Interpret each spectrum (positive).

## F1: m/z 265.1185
strong (>30%): 247.1079 [C13H15N2O3+ (loss of H2O)] 265.1185 [C13H17N2O4+ precursor]
medium (5-30%): 229.0973 [C13H13N2O2+ (loss of 2 H2O)]
weak (<5%): 219.1134 [C12H15N2O2+ (loss of CH2O2)] 233.0918 233.1285 247.1435
Result: Ion formula C13H17N2O4+; adduct and structure open. Retention 4.4 min.

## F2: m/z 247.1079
strong (>30%): 247.1080 [C13H15N2O3+ precursor]
medium (5-30%): 187.0866 [C11H11N2O+ (loss of C2H4O2)] 201.0910 229.0972 [C13H13N2O2+ (loss of H2O)]
weak (<5%): 159.0806 [C11H11O+ (loss of C2H4N2O2)] 173.0961 [C12H13O+ (loss of CH2N2O2)] 187.0755 [C12H11O2+ (loss of CH4N2O)] 201.0551 [C12H9O3+ (loss of CH6N2)] 202.0862 [C12H12NO2+ (loss of CH3NO)] 203.1180 [C12H15N2O+ (loss of CO2)] 219.0652 219.1016 219.1131 [C12H15N2O2+ (loss of CO)] 229.0856
Result: Ion formula C13H15N2O3+; adduct and structure open. May be an in-source fragment of F1. Retention 4.4 min.

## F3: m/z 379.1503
strong (>30%): 379.1507 [C18H23N2O7+ precursor]
medium (5-30%): 319.1297 [C16H19N2O5+ (loss of C2H4O2)] 333.1463 [C17H21N2O5+ (loss of CH2O2)] 347.1234 361.1021 361.1397 [C18H21N2O6+ (loss of H2O)]
weak (<5%): 259.0963 [C15H15O4+] 303.3361 305.1139 [C15H17N2O5+ (loss of C3H6O2)] 316.1181 [C17H18NO5+ (loss of CH5NO2)] 333.1088 [C16H17N2O6+ (loss of C2H6O)] 335.1604 [C17H23N2O5+ (loss of CO2)] 351.1208 [C16H19N2O7+ (loss of C2H4)] 361.1769
Result: Ion formula C18H23N2O7+; adduct and structure open. Retention 4.5 min.

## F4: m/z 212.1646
strong (>30%): 212.1646 [C12H22NO2+ precursor]
medium (5-30%): 138.1278 [C9H16N+ (loss of C3H6O2)]
weak (<5%): 84.0813 [C5H10N+] 152.0708 180.1019 194.1290
Result: Ion formula C12H22NO2+; adduct and structure open. Retention 4.5 min.

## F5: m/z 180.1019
strong (>30%): 120.0811 [C8H10N+ (loss of C2H4O2)] 180.1020 [C10H14NO2+ precursor]
weak (<5%): 121.0650 [C8H9O+ (loss of C2H5NO)] 134.0603 [C8H8NO+ (loss of C2H6O)] 138.0914 [C8H12NO+ (loss of C2H2O)] 152.0707 [C8H10NO2+ (loss of C2H4)] 152.1071 [C9H14NO+ (loss of CO)] 162.0552 162.0915 [C10H12NO+ (loss of H2O)] 163.0753 [C10H11O2+ (loss of NH3)]
Result: Ion formula C10H14NO2+; adduct and structure open. Retention 4.5 min.

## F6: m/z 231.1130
strong (>30%): 231.1129 [C13H15N2O2+ precursor]
weak (<5%): 157.1012 [C12H13+ (loss of CH2N2O2)] 171.0805 [C12H11O+ (loss of CH4N2O)] 175.0754 [C11H11O2+ (loss of C2H4N2)] 185.0597 [C12H9O2+ (loss of CH6N2)] 185.0963 188.0945 [C11H12N2O+•] 189.0910 [C12H13O2+ (loss of CH2N2)] 203.0703 203.0814 [C11H11N2O2+ (loss of C2H4)] 203.1066 203.1178 [C12H15N2O+ (loss of CO)] 213.0908 216.0893 [C12H12N2O2+•]
Result: Ion formula C13H15N2O2+; adduct and structure open. Retention 4.6 min.

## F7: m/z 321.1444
strong (>30%): 321.1442 [C16H21N2O5+ precursor]
medium (5-30%): 303.1343 [C16H19N2O4+ (loss of H2O)]
weak (<5%): 178.1103 229.0973 [C13H13N2O2+ (loss of C3H8O3)] 247.1066 259.1438 261.1237 [C14H17N2O3+ (loss of C2H4O2)] 271.1078 [C15H15N2O3+ (loss of CH6O2)] 275.1045 [C14H15N2O4+ (loss of C2H6O)] 275.1397 [C15H19N2O3+ (loss of CH2O2)] 277.1193 [C14H17N2O4+ (loss of C2H4O)] 277.1547 [C15H21N2O3+ (loss of CO2)] 289.1173 303.1012
Result: Ion formula C16H21N2O5+; adduct and structure open. Retention 4.6 min.

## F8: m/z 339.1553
strong (>30%): 339.1544 [C16H23N2O6+ precursor]
medium (5-30%): 275.1028 [C14H15N2O4+ (loss of C2H8O2)] 307.1290 [C15H19N2O5+ (loss of CH4O)] 321.1424
weak (<5%): 122.0716 221.0920 [C11H13N2O3+] 231.1128 [C13H15N2O2+] 247.1074 261.1229 279.1337 [C14H19N2O4+ (loss of C2H4O2)] 289.1182 [C15H17N2O4+ (loss of CH6O2)] 293.1164 293.1501 [C15H21N2O4+ (loss of CH2O2)] 321.1086
Result: Ion formula C16H23N2O6+; adduct and structure open. Another ion of the same compound would help confirm this. Retention 4.6 min.

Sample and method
Listed for the study as a whole: Synechococcus, environmental samples
MS platform: Orbitrap QExactive HF
Preparation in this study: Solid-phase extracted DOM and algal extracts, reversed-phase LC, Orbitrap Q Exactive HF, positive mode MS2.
Material: marine DOM
Data set: DOM Interlab-LCMS 2021 - lab15
Accession: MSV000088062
